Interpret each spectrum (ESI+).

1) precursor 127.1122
109.1019 999 (C8H13+ loss of H2O), 81.0708 470 (C6H9+ loss of C2H6O), 67.0552 322 (C5H7+ loss of C3H8O), 69.0709 235 (C5H9+ loss of C3H6O), 109.0655 181, 85.0657 163 (C5H9O+ loss of C3H6), 71.0501 135 (C4H7O+ loss of C4H8), 79.0552 100 (C6H7+ loss of C2H8O), 127.1124 80 (C8H15O+ (precursor)), 57.0710 77 (C4H9+ loss of C4H6O), 57.0346 73 (C3H5O+ loss of C5H10), 109.0291 54, 83.0501 54 (C5H7O+ loss of C3H8), 81.0344 48
ID: Likely formula C8H14O ([M+H]+, ion C8H15O+). It comes off at 931 s.

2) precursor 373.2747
355.2642 999 (C24H35O2+ loss of H2O), 301.2173 481 (C20H29O2+ loss of C4H8O), 109.1018 369 (C8H13+), 95.0863 252 (C7H11+), 121.1018 240 (C9H13+), 123.1175 236 (C9H15+), 159.1173 231 (C12H15+), 107.0862 230 (C8H11+), 81.0707 203 (C6H9+), 147.1172 195 (C11H15+), 319.2257 185, 161.1330 181 (C12H17+), 135.1173 171 (C10H15+), 373.2749 162 (C24H37O3+ (precursor))
ID: Composition C24H37O3+; not identified further. It comes off at 932 s.

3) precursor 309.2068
273.1862 999 (C18H25O2+ loss of 2 H2O), 291.1969 940 (C18H27O3+ loss of H2O), 123.0811 764 (C8H11O+), 95.0863 589 (C7H11+), 131.0863 562 (C10H11+), 81.0708 540 (C6H9+), 107.0862 523 (C8H11+), 121.1019 508 (C9H13+), 149.0967 506 (C10H13O+), 133.1017 496 (C10H13+), 93.0707 470 (C7H9+), 147.1176 460 (C11H15+), 137.0969 457 (C9H13O+), 119.0862 451 (C9H11+)
ID: Composition C18H29O4+; not identified further. It comes off at 932 s.

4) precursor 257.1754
123.0447 999 (C7H7O2+), 163.0396 608, 123.0810 172 (C8H11O+), 107.0499 155 (C7H7O+), 221.1544 154 (C14H21O2+ loss of 2 H2O), 111.0448 139 (C6H7O2+), 193.1596 130 (C13H21O+ loss of CH2O2 + H2O), 135.0446 106 (C8H7O2+), 95.0500 95 (C6H7O+), 111.0812 80 (C7H11O+), 137.0239 74, 121.1019 68 (C9H13+), 195.1389 66 (C12H19O2+ loss of C2H6O2), 113.0604 66 (C6H9O2+)
ID: Likely formula C14H24O4 ([M+H]+, ion C14H25O4+). It comes off at 932 s.

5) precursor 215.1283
97.0655 999 (C6H9O+), 99.0448 374 (C5H7O2+), 151.1123 226 (C10H15O+ loss of CH2O2 + H2O), 95.0863 215 (C7H11+), 109.1018 190 (C8H13+), 123.0810 143 (C8H11O+ loss of C3H8O3), 79.0551 125 (C6H7+), 133.1017 125 (C10H13+ loss of CH6O4), 101.0604 115 (C5H9O2+), 69.0708 115 (C5H9+), 137.0966 95 (C9H13O+ loss of C2H6O3), 169.1229 85 (C10H17O2+ loss of CH2O2), 59.0502 73 (C3H7O+), 57.0345 69 (C3H5O+)
ID: Likely formula C11H18O4 ([M+H]+, ion C11H19O4+). It comes off at 933 s.

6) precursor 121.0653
93.0706 999 (C7H9+ loss of CO), 121.0656 801 (C8H9O+ (precursor)), 84.9605 290, 95.0500 282 (C6H7O+ loss of C2H2), 91.0550 282 (C7H7+ loss of CH2O), 105.0705 239, 79.0551 200 (C6H7+ loss of C2H2O), 103.0550 135 (C8H7+ loss of H2O), 105.0454 117, 94.0661 49, 53.0396 48 (C4H5+ loss of C4H4O), 77.0394 46 (C6H5+ loss of C2H4O)
ID: Composition C8H9O+; not identified further. It comes off at 933 s.

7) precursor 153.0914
95.0499 999 (C6H7O+ loss of C3H6O), 93.0707 998 (C7H9+ loss of C2H4O2), 107.0862 894 (C8H11+ loss of CH2O2), 135.1174 775, 111.0812 719 (C7H11O+ loss of C2H2O), 153.0917 642 (C9H13O2+ (precursor)), 109.1019 603 (C8H13+ loss of CO2), 111.0448 503 (C6H7O2+ loss of C3H6), 69.0709 490 (C5H9+ loss of C4H4O2), 125.0604 483 (C7H9O2+ loss of C2H4), 97.0656 419 (C6H9O+ loss of C3H4O), 107.0499 414 (C7H7O+ loss of C2H6O), 135.0809 400 (C9H11O+ loss of H2O), 79.0552 399 (C6H7+ loss of C3H6O2)
ID: Composition C9H13O2+; not identified further. It comes off at 934 s.

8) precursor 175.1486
175.1488 999 (C13H19+ (precursor)), 133.1017 347 (C10H13+ loss of C3H6), 119.0862 316 (C9H11+ loss of C4H8), 95.0863 102 (C7H11+ loss of C6H8), 69.0709 97 (C5H9+), 81.0708 94 (C6H9+ loss of C7H10), 139.1123 91, 147.1174 86 (C11H15+ loss of C2H4), 105.0706 82 (C8H9+ loss of C5H10), 121.1018 65 (C9H13+ loss of C4H6), 130.0658 59, 93.0707 46 (C7H9+ loss of C6H10), 97.1020 45 (C7H13+ loss of C6H6), 85.0293 37
ID: Composition C13H19+; not identified further. It comes off at 935 s.

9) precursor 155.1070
109.1019 999 (C8H13+ loss of CH2O2), 95.0864 843 (C7H11+ loss of C2H4O2), 127.1124 508 (C8H15O+ loss of CO), 67.0552 443 (C5H7+ loss of C4H8O2), 137.0967 441 (C9H13O+ loss of H2O), 81.0708 396 (C6H9+ loss of C3H6O2), 97.0656 258 (C6H9O+ loss of C3H6O), 155.1073 240 (C9H15O2+ (precursor)), 85.0657 190 (C5H9O+ loss of C4H6O), 57.0709 174 (C4H9+ loss of C5H6O2), 93.0707 167 (C7H9+ loss of C2H6O2), 71.0502 134 (C4H7O+ loss of C5H8O), 109.0658 131 (C7H9O+ loss of C2H6O), 95.0500 108 (C6H7O+ loss of C3H8O)
ID: Likely formula C9H14O2 ([M+H]+, ion C9H15O2+). It comes off at 936 s.
Ranked candidates for C9H14O2 [M+H]+: 0.21 5-pent-1-enyloxolan-2-one, CCCC=CC1CCC(=O)O1 | 0.79 something else

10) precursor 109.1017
67.0552 999 (C5H7+ loss of C3H6), 109.1019 875 (C8H13+ (precursor)), 81.0344 656, 87.0048 556, 81.0708 432 (C6H9+ loss of C2H4), 79.0551 180 (C6H7+ loss of C2H6), 77.9996 140, 88.0051 88, 89.0028 66, 82.0740 59, 86.0073 56, 55.0553 55 (C4H7+ loss of C4H6), 72.9380 47, 53.0396 45 (C4H5+ loss of C4H8)
ID: Composition C8H13+; not identified further. It comes off at 936 s.

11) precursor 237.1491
193.1596 999 (C13H21O+ loss of CO2), 219.1391 175 (C14H19O2+ loss of H2O), 175.1489 172 (C13H19+ loss of CH2O3), 219.1746 172, 201.1647 155, 95.0863 144 (C7H11+), 179.1075 141 (C11H15O2+ loss of C3H6O), 119.0861 122 (C9H11+), 109.1019 111 (C8H13+), 123.0423 99, 135.1174 99 (C10H15+), 107.0863 98 (C8H11+), 159.1174 95 (C12H15+ loss of C2H6O3), 237.1487 95 (C14H21O3+ (precursor))
ID: Composition C14H21O3+; not identified further. It comes off at 937 s.

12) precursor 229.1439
165.1281 999 (C11H17O+ loss of CH2O2 + H2O), 147.1174 970 (C11H15+ loss of CH6O4), 133.1018 554 (C10H13+ loss of C2H8O4), 193.1232 528 (C12H17O2+ loss of 2 H2O), 123.0811 471 (C8H11O+), 151.1124 397, 69.0708 369 (C5H9+), 123.1175 347 (C9H15+), 211.1336 332, 107.0863 308 (C8H11+), 175.1124 295 (C12H15O+ loss of 3 H2O), 111.0447 295, 81.0708 293 (C6H9+), 83.0864 291 (C6H11+)
ID: [M+H]+ of C12H20O4. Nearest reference: FA 12:2;O2; the fit is partial. Compound class: fatty acid. It comes off at 937 s.

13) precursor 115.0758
69.0708 999 (C5H9+ loss of CH2O2), 97.0656 411 (C6H9O+ loss of H2O), 55.0553 204 (C4H7+ loss of C2H4O2), 73.0658 191 (C4H9O+ loss of C2H2O), 115.0761 167 (C6H11O2+ (precursor)), 59.0502 96 (C3H7O+ loss of C3H4O), 70.0661 93, 57.0345 69 (C3H5O+ loss of C3H6O), 93.0375 57, 75.0270 48, 97.0293 46, 79.0552 42 (C6H7+ loss of 2 H2O)
ID: Likely formula C6H10O2 ([M+H]+, ion C6H11O2+). Class: Lactones. It comes off at 937 s.

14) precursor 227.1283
121.1019 999 (C9H13+), 191.1075 818 (C12H15O2+ loss of 2 H2O), 163.1124 635 (C11H15O+ loss of CH2O2 + H2O), 85.0657 614 (C5H9O+), 181.1231 594 (C11H17O2+ loss of CH2O2), 123.0811 542 (C8H11O+), 209.1182 536 (C12H17O3+ loss of H2O), 135.1175 486 (C10H15+ loss of C2H4O4), 149.0967 450 (C10H13O+ loss of C2H6O3), 123.1175 436 (C9H15+), 95.0863 396 (C7H11+), 81.0708 379 (C6H9+), 107.0863 343 (C8H11+), 109.1019 334 (C8H13+)
ID: Composition C12H19O4+; not identified further. It comes off at 937 s.

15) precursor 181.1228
121.1018 999 (C9H13+ loss of C2H4O2), 135.1174 231 (C10H15+ loss of CH2O2), 123.0811 192 (C8H11O+ loss of C3H6O), 93.0707 166 (C7H9+ loss of C4H8O2), 107.0863 128 (C8H11+ loss of C3H6O2), 181.1234 122 (C11H17O2+ (precursor)), 163.1123 120 (C11H15O+ loss of H2O), 119.0861 62 (C9H11+ loss of C2H6O2), 121.0659 54 (C8H9O+ loss of C3H8O), 81.0707 46 (C6H9+), 79.0551 44 (C6H7+), 105.0343 43
ID: Composition C11H17O2+; not identified further. It comes off at 937 s.

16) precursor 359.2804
109.1019 999 (C8H13+), 95.0863 794 (C7H11+), 81.0708 637 (C6H9+), 305.2493 507 (C20H33O2+ loss of 3 H2O), 149.1331 418 (C11H17+), 135.1174 387 (C10H15+), 121.1018 375 (C9H13+), 123.1174 356 (C9H15+), 127.1124 337 (C8H15O+), 107.0862 330 (C8H11+), 137.1331 305 (C10H17+), 177.1644 266 (C13H21+), 341.2485 245, 163.1487 243 (C12H19+)
ID: Likely formula C20H38O5 ([M+H]+, ion C20H39O5+). It comes off at 937 s.

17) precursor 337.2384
109.1019 999 (C8H13+), 107.0863 924 (C8H11+), 95.0864 779 (C7H11+), 81.0708 742 (C6H9+), 123.1175 696 (C9H15+), 121.1019 674 (C9H13+), 207.0662 542, 93.0707 521 (C7H9+), 301.2178 510 (C20H29O2+ loss of 2 H2O), 135.1175 503 (C10H15+), 119.0863 480 (C9H11+), 135.0811 432 (C9H11O+), 291.1965 423, 137.0966 423 (C9H13O+)
ID: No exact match. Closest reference: FA 18:2;O3 ([M+H-2H2O]+ 293.2111), shifted by +44.0262 (+C2H4O). That gives C20H33O4+. The link is tentative. It comes off at 938 s.

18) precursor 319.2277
273.2224 999 (C19H29O+ loss of CH2O2), 255.2117 955 (C19H27+ loss of CH2O2 + H2O), 301.2172 344 (C20H29O2+ loss of H2O), 95.0863 233 (C7H11+), 109.1019 218 (C8H13+), 81.0708 178 (C6H9+), 107.0863 165 (C8H11+), 121.1019 148 (C9H13+), 173.1330 145 (C13H17+), 199.1490 124 (C15H19+), 147.1172 123 (C11H15+), 97.0657 122 (C6H9O+), 283.2068 112 (C20H27O+ loss of 2 H2O), 135.1174 107 (C10H15+)
ID: Composition C20H31O3+; not identified further. It comes off at 938 s.

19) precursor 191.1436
133.1018 999 (C10H13+ loss of C3H6O), 137.0967 198 (C9H13O+ loss of C4H6), 191.1438 174 (C13H19O+ (precursor)), 149.1331 134 (C11H17+ loss of C2H2O), 173.1329 103 (C13H17+ loss of H2O), 135.0811 103 (C9H11O+ loss of C4H8), 107.0863 99 (C8H11+ loss of C5H8O), 121.1018 81 (C9H13+ loss of C4H6O), 149.9313 79, 145.1017 68 (C11H13+ loss of C2H6O), 108.9049 66, 131.0863 59 (C10H11+ loss of C3H8O), 109.1019 56 (C8H13+ loss of C5H6O), 99.0812 55 (C6H11O+ loss of C7H8)
ID: Composition C13H19O+; not identified further. It comes off at 938 s.
Ranked candidates: 0.08 CC1=CC(=O)CC(C)(C)C1C=CC(C)O as [M+H-H2O]+ | 0.05 4-(2,6,6-Trimethylcyclohexa-1,3-dienyl)but-3-en-2-one, CC(=O)C=CC1=C(C)C=CCC1(C)C as [M+H]+ | 0.04 CC(=O)C=CC1C(C)=CCC(O)C1(C)C as [M+H-H2O]+ | 0.03 Megastigmatrienone, C=CC=CC1C(C)=CC(=O)CC1(C)C as [M+H]+ | 0.80 something else

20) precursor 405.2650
387.2565 999 (C24H35O4+ loss of H2O), 369.2443 951 (C24H33O3+ loss of 2 H2O), 351.2331 707 (C24H31O2+ loss of 3 H2O), 95.0864 347 (C7H11+), 333.2224 326 (C24H29O+ loss of H8O4), 341.0670 320, 249.1134 259 (C14H17O4+), 81.0708 237 (C6H9+), 121.1018 224 (C9H13+), 341.2493 216 (C23H33O2+ loss of CH2O2 + H2O), 237.1122 189, 133.1017 181 (C10H13+), 107.0862 174 (C8H11+), 109.1019 173 (C8H13+)
ID: Composition C24H37O5+; not identified further. Class: Steroids and steroid derivatives. It comes off at 938 s.

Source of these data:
Source given for the study: C57BL/6
Instrument: Q-Exactive
Study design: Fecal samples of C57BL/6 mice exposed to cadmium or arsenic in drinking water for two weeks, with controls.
Method: nanoLC Q-Exactive positive DDA
Project: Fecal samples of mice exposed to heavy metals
